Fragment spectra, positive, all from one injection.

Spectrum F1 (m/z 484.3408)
peaks = [(339.2675,999,"C24H35O+"),(448.3199,935,"C30H42NO2+ (2 H2O lost)"),(110.0603,609,"C6H8NO+"),(321.2575,499,"C24H33+"),(192.1017,453,"C11H14NO2+"),(449.3229,328),(215.1793,323,"C16H23+"),(229.1587,281,"C16H21O+"),(340.2705,274),(211.1483,230,"C16H19+"),(201.1639,208,"C15H21+"),(161.1325,205,"C12H17+"),(135.1172,201),(147.1166,192,"C11H15+"),(159.1169,164,"C12H15+"),(177.1275,157,"C12H17O+"),(297.2577,157),(149.1321,156,"C11H17+"),(107.0855,151,"C8H11+"),(231.1742,149,"C16H23O+"),(133.1013,144,"C10H13+"),(243.1740,143,"C17H23O+"),(187.1486,143,"C14H19+"),(225.1636,142,"C17H21+"),(121.1011,139),(322.2607,133),(175.1482,132,"C13H19+"),(229.1951,130,"C17H25+")]
Call: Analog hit: Phe-DCA | CC(CCC(=O)NC(Cc1ccccc1)C(=O)O)C1CCC2C3CCC4CC(O)CCC4(C)C3CC(O)C12C | [M+H]+ | delta -56.0262 | -C3H4O. That gives C30H45NO4 ([M+H]+). The formula is firmer than the structure. RT 300 s.

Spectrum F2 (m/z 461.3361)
peaks = [(461.3360,999,"C27H45N2O4+ precursor"),(443.3260,374,"C27H43N2O3+ (H2O lost)"),(123.0558,313,"C6H7N2O+"),(141.0661,145,"C6H9N2O2+"),(444.3284,130),(401.3159,61,"C25H41N2O2+ (C2H4O2 lost)"),(182.0784,42),(95.0870,34,"C7H11+"),(445.3332,25),(124.0575,23),(81.0447,21,"C4H5N2+"),(81.0700,20,"C6H9+"),(109.1024,19,"C8H13+"),(187.1456,18,"C9H19N2O2+"),(165.0922,16,"C10H13O2+"),(133.1008,15),(402.3171,14),(119.0863,13),(123.1173,13),(142.0684,13),(385.3189,13),(93.0697,11),(137.1338,11),(459.3058,10),(367.3100,9),(139.0503,9),(121.1002,9),(69.0713,9)]
Call: Composition C27H45N2O4+; not identified further. RT 298 s.

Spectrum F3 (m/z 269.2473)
peaks = [(107.0861,999,"C8H11+"),(95.0858,821,"C7H11+"),(121.1018,812),(135.1174,752),(81.0707,701,"C6H9+"),(93.0707,667,"C7H9+"),(83.0855,661,"C6H11+"),(69.0710,629,"C5H9+"),(97.0647,552,"C6H9O+"),(97.1012,509,"C7H13+"),(149.1315,485),(163.1480,410),(109.1011,376,"C8H13+"),(79.0549,354,"C6H7+"),(111.0812,284,"C7H11O+"),(125.0965,247,"C8H13O+"),(139.1120,239,"C9H15O+"),(67.0560,208),(153.1271,191,"C10H17O+"),(91.0543,169,"C7H7+"),(123.1180,146,"C9H15+"),(136.1191,143),(111.1188,132),(83.0487,129,"C5H7O+"),(233.2284,125,"C17H29+ (2 H2O lost)"),(167.1420,116),(181.1570,103),(191.1795,92,"C14H23+ (C3H10O2 lost)")]
Call: Composition C17H33O2+; not identified further. RT 310 s.

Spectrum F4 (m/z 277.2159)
peaks = [(93.0707,999,"C7H9+"),(95.0859,859,"C7H11+"),(107.0860,757,"C8H11+"),(81.0707,648,"C6H9+"),(79.0555,639,"C6H7+"),(135.1172,564),(91.0546,528,"C7H7+"),(105.0705,524,"C8H9+"),(121.1007,501),(149.1325,334,"C11H17+"),(119.0845,307,"C9H11+"),(147.1170,294,"C11H15+"),(133.1024,282,"C10H13+"),(67.0557,273,"C5H7+"),(109.1013,261,"C8H13+"),(131.0864,211,"C10H11+"),(159.1176,177,"C12H15+"),(77.0399,175,"C6H5+"),(145.1005,173,"C11H13+"),(117.0695,148,"C9H9+"),(187.1478,131,"C14H19+ (C4H10O2 lost)"),(277.2166,131,"C18H29O2+ precursor"),(173.1312,127),(123.1180,123,"C9H15+"),(185.1339,95),(136.1186,90),(161.1323,87,"C12H17+"),(80.0587,83)]
Call: Composition C18H29O2+; not identified further. RT 299 s.

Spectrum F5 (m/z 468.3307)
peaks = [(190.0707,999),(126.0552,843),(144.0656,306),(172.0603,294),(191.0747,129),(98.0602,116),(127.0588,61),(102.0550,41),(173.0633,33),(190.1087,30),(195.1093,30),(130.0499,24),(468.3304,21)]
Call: Not annotated. RT 288 s.

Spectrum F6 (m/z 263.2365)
peaks = [(95.0856,999,"C7H11+"),(133.1018,691,"C10H13+"),(119.0859,658,"C9H11+"),(245.2262,523,"C18H29+ (H2O lost)"),(81.0708,514,"C6H9+"),(105.0702,500,"C8H9+"),(91.0549,472,"C7H7+"),(93.0706,469,"C7H9+"),(109.1014,464,"C8H13+"),(147.1168,423,"C11H15+"),(161.1324,344,"C12H17+"),(121.1016,314),(135.1154,297),(107.0853,266,"C8H11+"),(149.1319,256,"C11H17+"),(263.2359,222,"C18H31O+ precursor"),(79.0555,203,"C6H7+"),(67.0550,202,"C5H7+"),(123.0795,167),(123.1172,165,"C9H15+"),(163.1481,161,"C12H19+"),(83.0849,140,"C6H11+"),(175.1476,140,"C13H19+ (C5H12O lost)"),(165.1628,130),(99.0826,127),(111.0809,107,"C7H11O+"),(137.1339,106,"C10H17+"),(162.1363,103)]
Call: Composition C18H31O+; not identified further. RT 308 s.

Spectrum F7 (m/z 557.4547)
peaks = [(557.4546,999,"C36H61O4+ precursor"),(521.4331,130,"C36H57O2+ (2 H2O lost)"),(539.4442,109,"C36H59O3+ (H2O lost)"),(119.0854,93,"C9H11+"),(175.1482,92,"C13H19+"),(161.1327,92,"C12H17+"),(187.1482,75,"C14H19+"),(95.0857,74,"C7H11+"),(317.2476,68,"C21H33O2+"),(147.1167,63,"C11H15+"),(201.1640,62,"C15H21+"),(145.1015,61,"C11H13+"),(133.1014,60,"C10H13+"),(189.1639,58,"C14H21+"),(279.2312,58,"C18H31O2+"),(105.0693,57,"C8H9+"),(173.1324,56,"C13H17+"),(131.0854,53,"C10H11+"),(303.2318,52,"C20H31O2+"),(522.4370,50),(415.3560,48,"C28H47O2+"),(540.4464,48),(109.1018,46,"C8H13+"),(231.2112,43,"C17H27+"),(331.2622,43,"C22H35O2+"),(215.1795,42,"C16H23+"),(473.3623,40,"C30H49O4+ (C6H12 lost)"),(81.0706,40,"C6H9+")]
Call: Ion formula probably C36H61O4+. RT 294 s.

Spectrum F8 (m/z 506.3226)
peaks = [(506.3220,999,"C30H45NNaO4+ precursor"),(224.0923,47,"C11H14NO4+"),(186.1242,44),(225.0956,42),(503.3580,38),(165.0554,36,"C9H9O3+"),(172.0966,32,"C8H14NO3+"),(178.0862,32,"C10H12NO2+"),(504.3580,25),(452.2188,25),(504.3134,18),(166.0581,17),(289.1563,16,"C19H22NaO+"),(179.0884,15),(488.3056,14),(161.0781,14),(219.1729,13,"C13H24NaO+"),(253.1972,13,"C19H25+"),(116.0703,11,"C5H10NO2+"),(180.0956,11),(231.1370,10),(213.1219,9),(157.1004,9),(339.2706,9,"C24H35O+"),(165.0901,9),(84.0789,9),(105.0683,8),(147.0441,8,"C9H7O2+")]
Call: C30H45NNaO4+; most likely C30H45NO4 as [M+Na]+. No structure assigned. Likely class: Steroids and steroid derivatives. This ion alone may not settle the call. RT 301 s.

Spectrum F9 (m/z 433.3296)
peaks = [(273.2210,999,"C19H29O+"),(255.2104,545,"C19H27+"),(160.0966,254),(161.1328,252,"C12H17+"),(274.2255,238),(114.0916,223),(415.3188,185,"C27H43O3+ (H2O lost)"),(256.2144,171),(147.1176,166,"C11H15+"),(271.2056,101,"C19H27O+"),(159.1162,78,"C12H15+"),(433.3269,71),(253.1940,68),(133.1012,66,"C10H13+"),(121.1011,63),(140.0683,62),(357.2774,60,"C24H37O2+ (C3H8O2 lost)"),(416.3219,48),(173.1304,46),(137.0474,46),(415.2534,44),(132.1026,41),(135.1174,40),(162.1373,40),(145.1009,38),(215.1781,35),(157.1030,33),(163.1112,30)]
Call: C27H45O4+; most likely C27H44O4 as [M+H]+. No structure assigned. RT 317 s.

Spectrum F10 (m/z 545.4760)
peaks = [(237.2212,999,"C16H29O+"),(255.2317,960,"C16H31O2+"),(219.2107,819,"C16H27+"),(149.1327,225,"C11H17+"),(135.1170,209),(238.2246,187),(163.1482,186,"C12H19+"),(256.2351,180),(153.1275,179,"C10H17O+"),(139.1117,167,"C9H15O+"),(167.1430,164,"C11H19O+"),(220.2140,146),(181.1588,126,"C12H21O+"),(121.1012,118),(125.0962,116,"C8H13O+"),(97.1018,94,"C7H13+"),(171.1378,85,"C10H19O2+"),(185.1535,84,"C11H21O2+"),(157.1225,83,"C9H17O2+"),(177.1638,74,"C13H21+"),(123.1170,74,"C9H15+"),(111.0808,71,"C7H11O+"),(199.1692,71,"C12H23O2+"),(143.1069,69,"C8H15O2+"),(83.0861,68,"C6H11+"),(137.1327,67,"C10H17+"),(109.1015,67,"C8H13+"),(95.0861,59,"C7H11+")]
Call: Composition C32H65O6+; not identified further. Likely class: Fatty Acyls. RT 286 s.

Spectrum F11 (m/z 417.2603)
peaks = [(417.2596,999,"C23H38NaO5+ precursor"),(315.2293,169,"C19H32NaO2+"),(357.2389,125,"C21H34NaO3+ (C2H4O2 lost)"),(160.0967,80),(339.2287,55,"C21H32NaO2+ (C2H6O3 lost)"),(142.0866,51),(415.2434,46),(316.2328,33),(340.2331,20),(358.2407,19),(143.0875,14),(109.1009,11,"C8H13+"),(95.0866,11,"C7H11+"),(135.1171,11),(133.1007,10,"C10H13+"),(161.1318,10),(101.0597,10,"C5H9O2+"),(175.1483,10,"C13H19+"),(201.1644,10,"C15H21+"),(359.2549,9,"C21H36NaO3+ (C2H2O2 lost)"),(147.1173,9,"C11H15+"),(125.0199,8),(414.3568,7),(163.1481,7,"C12H19+"),(255.2116,7,"C19H27+"),(365.3188,7),(149.1327,7),(137.0590,6)]
Call: C23H38NaO5+; most likely C23H38O5 as [M+Na]+. No structure assigned. RT 311 s.

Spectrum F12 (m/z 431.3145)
peaks = [(271.2052,999,"C19H27O+"),(253.1948,835,"C19H25+"),(157.1012,255,"C12H13+"),(272.2089,220),(254.1982,188),(413.3039,187,"C27H41O3+ (H2O lost)"),(159.1167,159,"C12H15+"),(147.1169,142,"C11H15+"),(175.1116,111,"C12H15O+"),(121.1015,101),(133.1014,83,"C10H13+"),(145.1011,76,"C11H13+"),(355.2621,72,"C24H35O2+ (C3H8O2 lost)"),(171.1170,70,"C13H15+"),(109.1014,56,"C8H13+"),(197.1326,56,"C15H17+"),(211.1481,53,"C16H19+"),(414.3081,52),(107.0859,46,"C8H11+"),(173.1325,46,"C13H17+"),(131.0857,40),(113.0600,38),(225.1636,35),(431.3147,32,"C27H43O4+ precursor"),(158.1046,32),(151.1118,31),(143.0856,29),(135.1168,29)]
Call: C27H43O4+; most likely C27H42O4 as [M+H]+. No structure assigned. Likely class: Steroids and steroid derivatives. RT 302 s.

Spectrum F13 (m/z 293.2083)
peaks = [(95.0858,999,"C7H11+"),(107.0861,845,"C8H11+"),(93.0702,815,"C7H9+"),(81.0703,789,"C6H9+"),(133.1013,762,"C10H13+"),(121.1017,737),(135.1175,674),(79.0553,578,"C6H7+"),(119.0861,542,"C9H11+"),(91.0552,474,"C7H7+"),(131.0860,462,"C10H11+"),(109.1016,459,"C8H13+"),(293.2078,455),(149.1321,447,"C11H17+"),(147.1175,407,"C11H15+"),(187.1471,318),(105.0706,313,"C8H9+"),(145.1015,313,"C11H13+"),(159.1160,288),(117.0710,226,"C9H9+"),(67.0551,222,"C5H7+"),(277.2179,214),(205.1591,213,"C14H21O+ (C4H8O2 lost)"),(123.0808,165,"C8H11O+"),(221.1898,153,"C15H25O+ (C3H4O2 lost)"),(161.1324,148,"C12H17+"),(171.1162,125),(97.0654,114,"C6H9O+")]
Call: Composition C18H29O3+; not identified further. Likely class: Fatty Acyls. RT 298 s.

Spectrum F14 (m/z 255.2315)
peaks = [(93.0705,999,"C7H9+"),(107.0858,942,"C8H11+"),(83.0862,895,"C6H11+"),(121.1013,787),(95.0860,775,"C7H11+"),(135.1167,715),(81.0706,635,"C6H9+"),(97.0650,597,"C6H9O+"),(97.1015,552,"C7H13+"),(69.0708,495,"C5H9+"),(149.1326,477),(79.0548,455,"C6H7+"),(109.1016,356,"C8H13+"),(111.0808,340,"C7H11O+"),(163.1479,316),(91.0549,252,"C7H7+"),(125.0960,242,"C8H13O+"),(67.0548,203,"C5H7+"),(139.1117,192,"C9H15O+"),(153.1272,148,"C10H17O+"),(219.2107,137,"C16H27+ (2 H2O lost)"),(83.0495,132,"C5H7O+"),(111.1167,131,"C8H15+"),(105.0703,117,"C8H9+"),(123.1168,116,"C9H15+"),(177.1626,104),(108.0892,86),(122.1051,85)]
Call: Composition C16H31O2+; not identified further. Likely class: Fatty Acyls. May be an in-source fragment of F10. RT 286 s.

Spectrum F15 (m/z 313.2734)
peaks = [(95.0858,999,"C7H11+"),(81.0704,689,"C6H9+"),(121.1013,670),(133.1011,548,"C10H13+"),(119.0864,518,"C9H11+"),(93.0702,514,"C7H9+"),(107.0857,513,"C8H11+"),(109.1016,453,"C8H13+"),(135.1173,442),(91.0545,412,"C7H7+"),(79.0550,387,"C6H7+"),(105.0701,350,"C8H9+"),(147.1164,309,"C11H15+"),(295.2614,206),(67.0556,190,"C5H7+"),(149.1322,185,"C11H17+"),(83.0857,185,"C6H11+"),(85.0286,169),(97.1004,169,"C7H13+"),(161.1327,163,"C12H17+"),(97.0660,152),(175.1470,147),(123.1174,143,"C9H15+"),(113.0597,138),(95.0498,116),(83.0496,100),(253.1947,93),(277.2535,91,"C19H33O+ (2 H2O lost)")]
Call: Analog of 11-deoxy Prostaglandin F1-beta (CCCCCC(O)C=CC1CCC(O)C1CCCCCCC(=O)O); mass difference -27.9949, -CO. Likely C19H36O3, observed as [M+H]+. The formula is firmer than the structure. RT 312 s.

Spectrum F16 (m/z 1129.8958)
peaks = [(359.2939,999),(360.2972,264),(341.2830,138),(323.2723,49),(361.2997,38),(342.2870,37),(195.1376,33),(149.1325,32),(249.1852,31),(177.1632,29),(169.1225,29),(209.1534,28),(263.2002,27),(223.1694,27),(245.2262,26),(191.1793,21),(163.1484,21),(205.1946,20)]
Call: No annotation. RT 320 s.

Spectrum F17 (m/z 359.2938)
peaks = [(135.1168,999),(149.1323,887,"C11H17+"),(121.1014,651),(107.0861,610,"C8H11+"),(95.0861,535,"C7H11+"),(109.1015,508,"C8H13+"),(163.1483,433,"C12H19+"),(359.2949,389,"C24H39O2+ precursor"),(133.1008,327,"C10H13+"),(81.0705,297),(93.0703,289),(147.1160,267,"C11H15+"),(357.2379,256),(123.1178,251,"C9H15+"),(177.1638,240,"C13H21+"),(161.1331,234,"C12H17+"),(119.0857,218,"C9H11+"),(189.1626,202),(195.1375,200,"C12H19O2+"),(177.1273,173,"C12H17O+"),(181.1226,172,"C11H17O2+"),(203.1800,162,"C15H23+"),(175.1486,160,"C13H19+"),(187.1480,155,"C14H19+"),(209.1537,141,"C13H21O2+"),(151.1115,136,"C10H15O+"),(159.1157,134),(323.2744,124,"C24H35+ (2 H2O lost)")]
Call: Putatively Lithocholic acid (C24H40O3, [M+H-H2O]+): CC(CCC(=O)O)C1CCC2C3CCC4CC(O)CCC4(C)C3CCC12C. (Steroids and steroid derivatives). RT 310 s.

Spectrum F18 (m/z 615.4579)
peaks = [(319.2240,999,"C18H32NaO3+"),(320.2272,189),(301.2139,183,"C18H30NaO2+"),(302.2178,39),(321.2284,25)]
Call: Composition C36H64NaO6+; not identified further. Likely class: Fatty Acyls. RT 293 s.

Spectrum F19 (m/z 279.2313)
peaks = [(95.0862,999,"C7H11+"),(81.0705,915,"C6H9+"),(147.1167,801,"C11H15+"),(109.1013,434,"C8H13+"),(105.0703,401,"C8H9+"),(93.0708,393,"C7H9+"),(119.0850,346,"C9H11+"),(107.0855,346,"C8H11+"),(121.1010,334),(67.0552,320,"C5H7+"),(79.0546,290,"C6H7+"),(135.1171,283),(131.0857,281,"C10H11+"),(91.0550,267,"C7H7+"),(99.0811,224,"C6H11O+"),(173.1316,215),(165.1269,200,"C11H17O+"),(145.1011,185,"C11H13+"),(149.1332,184,"C11H17+"),(133.1012,158,"C10H13+"),(163.1119,157,"C11H15O+"),(279.2303,146,"C18H31O2+ precursor"),(261.2213,140,"C18H29O+ (H2O lost)"),(137.1328,139,"C10H17+"),(149.0963,126,"C10H13O+"),(159.1169,122),(123.1172,121,"C9H15+"),(97.0654,116,"C6H9O+")]
Call: Composition C18H31O2+; not identified further. RT 323 s.

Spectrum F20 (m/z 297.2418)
peaks = [(147.1168,999,"C11H15+"),(95.0860,383,"C7H11+"),(81.0704,294,"C6H9+"),(105.0702,286,"C8H9+"),(121.1013,275),(119.0853,273,"C9H11+"),(99.0806,270,"C6H11O+"),(107.0855,252,"C8H11+"),(135.1167,219),(165.1273,219,"C11H17O+"),(93.0703,218,"C7H9+"),(91.0548,184,"C7H7+"),(163.1477,180,"C12H19+"),(109.1012,174,"C8H13+"),(79.0549,158,"C6H7+"),(145.1011,154,"C11H13+"),(163.1116,148,"C11H15O+"),(131.0854,139,"C10H11+"),(153.1271,138,"C10H17O+"),(167.1426,135,"C11H19O+"),(139.1118,126,"C9H15O+"),(71.0861,124,"C5H11+"),(149.1318,112,"C11H17+"),(243.2099,107,"C18H27+ (3 H2O lost)"),(123.1168,106,"C9H15+"),(261.2197,99),(279.2312,92,"C18H31O2+ (H2O lost)"),(148.1202,87)]
Call: Composition C18H33O3+; not identified further. RT 323 s.
